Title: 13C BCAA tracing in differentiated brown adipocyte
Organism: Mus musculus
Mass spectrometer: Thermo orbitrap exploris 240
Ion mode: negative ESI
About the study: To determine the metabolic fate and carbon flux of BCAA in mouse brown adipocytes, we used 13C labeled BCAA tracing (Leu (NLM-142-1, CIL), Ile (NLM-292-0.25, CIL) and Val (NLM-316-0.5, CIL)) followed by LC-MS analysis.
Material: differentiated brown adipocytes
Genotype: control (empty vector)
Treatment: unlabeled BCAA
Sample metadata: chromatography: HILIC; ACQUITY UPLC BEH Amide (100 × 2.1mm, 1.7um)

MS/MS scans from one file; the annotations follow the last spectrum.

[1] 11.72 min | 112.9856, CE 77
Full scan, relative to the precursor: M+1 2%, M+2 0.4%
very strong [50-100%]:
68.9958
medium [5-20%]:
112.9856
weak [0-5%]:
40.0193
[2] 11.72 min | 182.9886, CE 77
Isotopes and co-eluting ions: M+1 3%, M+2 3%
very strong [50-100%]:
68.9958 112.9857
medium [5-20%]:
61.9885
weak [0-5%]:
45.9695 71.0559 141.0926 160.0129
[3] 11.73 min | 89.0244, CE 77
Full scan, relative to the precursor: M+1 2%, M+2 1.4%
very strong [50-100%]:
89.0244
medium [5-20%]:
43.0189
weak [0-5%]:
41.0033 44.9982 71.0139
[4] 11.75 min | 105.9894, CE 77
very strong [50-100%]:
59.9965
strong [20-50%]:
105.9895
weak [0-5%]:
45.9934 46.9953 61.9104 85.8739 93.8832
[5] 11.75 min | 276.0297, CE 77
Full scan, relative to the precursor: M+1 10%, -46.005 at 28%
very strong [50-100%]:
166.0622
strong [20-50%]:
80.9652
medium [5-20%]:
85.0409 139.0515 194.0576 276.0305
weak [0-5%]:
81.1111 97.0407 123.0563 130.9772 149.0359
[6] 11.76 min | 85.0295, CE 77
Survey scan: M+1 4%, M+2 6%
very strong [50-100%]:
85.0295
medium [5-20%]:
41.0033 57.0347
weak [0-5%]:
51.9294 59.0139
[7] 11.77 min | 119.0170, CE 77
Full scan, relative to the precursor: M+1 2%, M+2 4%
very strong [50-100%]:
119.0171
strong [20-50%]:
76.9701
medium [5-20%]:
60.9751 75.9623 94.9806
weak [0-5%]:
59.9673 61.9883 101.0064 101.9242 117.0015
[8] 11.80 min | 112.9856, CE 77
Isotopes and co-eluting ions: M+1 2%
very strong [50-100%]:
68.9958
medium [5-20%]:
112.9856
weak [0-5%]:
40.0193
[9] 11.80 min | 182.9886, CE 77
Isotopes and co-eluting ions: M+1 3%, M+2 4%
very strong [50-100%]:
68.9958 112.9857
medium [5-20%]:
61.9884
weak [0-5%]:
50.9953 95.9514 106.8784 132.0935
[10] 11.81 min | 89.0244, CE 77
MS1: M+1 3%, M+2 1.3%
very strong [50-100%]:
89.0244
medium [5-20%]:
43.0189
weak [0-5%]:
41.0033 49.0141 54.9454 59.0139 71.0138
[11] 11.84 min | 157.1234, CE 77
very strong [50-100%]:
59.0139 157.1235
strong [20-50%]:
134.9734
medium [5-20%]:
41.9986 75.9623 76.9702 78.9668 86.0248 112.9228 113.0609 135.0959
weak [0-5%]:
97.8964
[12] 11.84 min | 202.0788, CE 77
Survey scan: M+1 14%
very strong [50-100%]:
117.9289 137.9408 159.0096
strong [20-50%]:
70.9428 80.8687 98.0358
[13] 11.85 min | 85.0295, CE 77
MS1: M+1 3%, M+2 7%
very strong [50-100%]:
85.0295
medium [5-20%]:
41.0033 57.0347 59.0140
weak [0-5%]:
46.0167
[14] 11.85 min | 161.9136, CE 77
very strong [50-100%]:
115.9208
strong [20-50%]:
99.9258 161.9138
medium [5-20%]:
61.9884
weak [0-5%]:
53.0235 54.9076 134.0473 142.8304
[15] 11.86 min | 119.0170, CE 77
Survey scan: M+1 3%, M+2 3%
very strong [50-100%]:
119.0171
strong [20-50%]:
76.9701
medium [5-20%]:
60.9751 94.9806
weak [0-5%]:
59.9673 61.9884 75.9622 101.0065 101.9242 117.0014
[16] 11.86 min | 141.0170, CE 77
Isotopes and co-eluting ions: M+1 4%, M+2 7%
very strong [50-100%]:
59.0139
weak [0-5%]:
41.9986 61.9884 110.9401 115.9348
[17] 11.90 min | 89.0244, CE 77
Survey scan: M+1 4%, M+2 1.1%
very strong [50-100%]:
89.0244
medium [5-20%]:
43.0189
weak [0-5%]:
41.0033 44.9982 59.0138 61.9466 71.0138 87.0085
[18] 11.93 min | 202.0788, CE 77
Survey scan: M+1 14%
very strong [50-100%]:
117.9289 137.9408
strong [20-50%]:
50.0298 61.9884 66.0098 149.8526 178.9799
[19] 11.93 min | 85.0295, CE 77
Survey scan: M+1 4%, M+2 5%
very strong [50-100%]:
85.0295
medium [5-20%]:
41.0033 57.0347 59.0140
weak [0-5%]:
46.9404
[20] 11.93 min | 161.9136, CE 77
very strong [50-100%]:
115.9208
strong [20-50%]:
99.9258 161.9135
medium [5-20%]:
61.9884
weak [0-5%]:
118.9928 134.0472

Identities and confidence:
1 (112.9856): The ion is C2F3O2-. Class: Carboxylic acids and derivatives. May be an in-source fragment.
Peak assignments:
112.9856 C2F3O2- (precursor)
68.9958 CF3- (CO2 lost)
2 (182.9886): The ion is C3HF6O2-. Class: Organooxygen compounds.
Peak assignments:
112.9857 C2F3O2- (CHF3 lost)
68.9958 CF3- (C2HF3O2 lost)
3 (89.0244): The ion is C3H5O3-.
Peak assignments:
89.0244 C3H5O3- (precursor)
71.0139 C3H3O2- (H2O lost)
44.9982 CHO2- (C2H4O lost)
43.0189 C2H3O- (CH2O2 lost)
41.0033 C2HO- (CH4O2 lost)
4 (105.9894): Not annotated.
5 (276.0297): The ion is C8H10N3O6S-. Class: Carboxylic acids and derivatives.
Peak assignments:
276.0305 C8H10N3O6S- (precursor)
194.0576 C8H8N3O3- (H2O3S lost)
166.0622 C7H8N3O2- (CH2O4S lost)
149.0359 C7H5N2O2- (CH5NO4S lost)
139.0515 C6H7N2O2- (C2H3NO4S lost)
123.0563 C6H7N2O- (C2H3NO5S lost)
97.0407 C4H5N2O- (C4H5NO5S lost)
85.0409 C3H5N2O- (C5H5NO5S lost)
80.9652 HO3S- (C8H9N3O3 lost)
6 (85.0295): C4H5O2-; most likely C4H6O2 as [M-H]-. No structure assigned.
Peak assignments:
85.0295 C4H5O2- (precursor)
59.0139 C2H3O2- (C2H2 lost)
57.0347 C3H5O- (CO lost)
41.0033 C2HO- (C2H4O lost)
Chance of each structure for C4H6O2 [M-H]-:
29% Methacrylic acid, C=C(C)C(=O)O
8% But-3-enoic acid, C=CCC(=O)O
8% buta-1,3-diene-2,3-diol, C=C(O)C(=C)O
4% Vinyl acetate, C=COC(C)=O
51% other
7 (119.0170): Best ion formula, uncertain: C4H7O2S-. Class: Sulfonyls.
Peak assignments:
119.0171 C4H7O2S- (precursor)
101.0064 C4H5OS- (H2O lost)
76.9701 CHO2S- (C3H6 lost)
60.9751 CHOS- (C3H6O lost)
8 (112.9856): The ion is C2F3O2-. Class: Carboxylic acids and derivatives. May be an in-source fragment.
Peak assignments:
112.9856 C2F3O2- (precursor)
68.9958 CF3- (CO2 lost)
9 (182.9886): The ion is C3HF6O2-. Class: Organooxygen compounds.
Peak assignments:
112.9857 C2F3O2- (CHF3 lost)
68.9958 CF3- (C2HF3O2 lost)
10 (89.0244): The ion is C3H5O3-.
Peak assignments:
89.0244 C3H5O3- (precursor)
71.0138 C3H3O2- (H2O lost)
59.0139 C2H3O2- (CH2O lost)
43.0189 C2H3O- (CH2O2 lost)
41.0033 C2HO- (CH4O2 lost)
11 (157.1234): C9H17O2-; most likely C9H18O2 as [M-H]-. No structure assigned.
Peak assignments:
157.1235 C9H17O2- (precursor)
113.0609 C6H9O2- (C3H8 lost)
59.0139 C2H3O2- (C7H14 lost)
Chance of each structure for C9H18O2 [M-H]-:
35% Heptyl acetate, CCCCCCCOC(C)=O
65% other
12 (202.0788): No annotation.
13 (85.0295): C4H5O2-; most likely C4H6O2 as [M-H]-. No structure assigned.
Peak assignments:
85.0295 C4H5O2- (precursor)
59.0140 C2H3O2- (C2H2 lost)
57.0347 C3H5O- (CO lost)
41.0033 C2HO- (C2H4O lost)
Chance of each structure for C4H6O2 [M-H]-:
29% Methacrylic acid, C=C(C)C(=O)O
8% But-3-enoic acid, C=CCC(=O)O
8% buta-1,3-diene-2,3-diol, C=C(O)C(=C)O
4% Vinyl acetate, C=COC(C)=O
51% other
14 (161.9136): No annotation.
15 (119.0170): Best ion formula, uncertain: C4H7O2S-. Class: Sulfonyls.
Peak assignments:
119.0171 C4H7O2S- (precursor)
101.0065 C4H5OS- (H2O lost)
76.9701 CHO2S- (C3H6 lost)
60.9751 CHOS- (C3H6O lost)
16 (141.0170): Not annotated.
17 (89.0244): The ion is C3H5O3-.
Peak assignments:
89.0244 C3H5O3- (precursor)
71.0138 C3H3O2- (H2O lost)
59.0138 C2H3O2- (CH2O lost)
44.9982 CHO2- (C2H4O lost)
43.0189 C2H3O- (CH2O2 lost)
41.0033 C2HO- (CH4O2 lost)
18 (202.0788): No annotation.
19 (85.0295): C4H5O2-; most likely C4H6O2 as [M-H]-. No structure assigned.
Peak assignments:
85.0295 C4H5O2- (precursor)
59.0140 C2H3O2- (C2H2 lost)
57.0347 C3H5O- (CO lost)
41.0033 C2HO- (C2H4O lost)
Chance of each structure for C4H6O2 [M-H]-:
29% Methacrylic acid, C=C(C)C(=O)O
8% But-3-enoic acid, C=CCC(=O)O
8% buta-1,3-diene-2,3-diol, C=C(O)C(=C)O
4% Vinyl acetate, C=COC(C)=O
51% other
20 (161.9136): Not annotated.
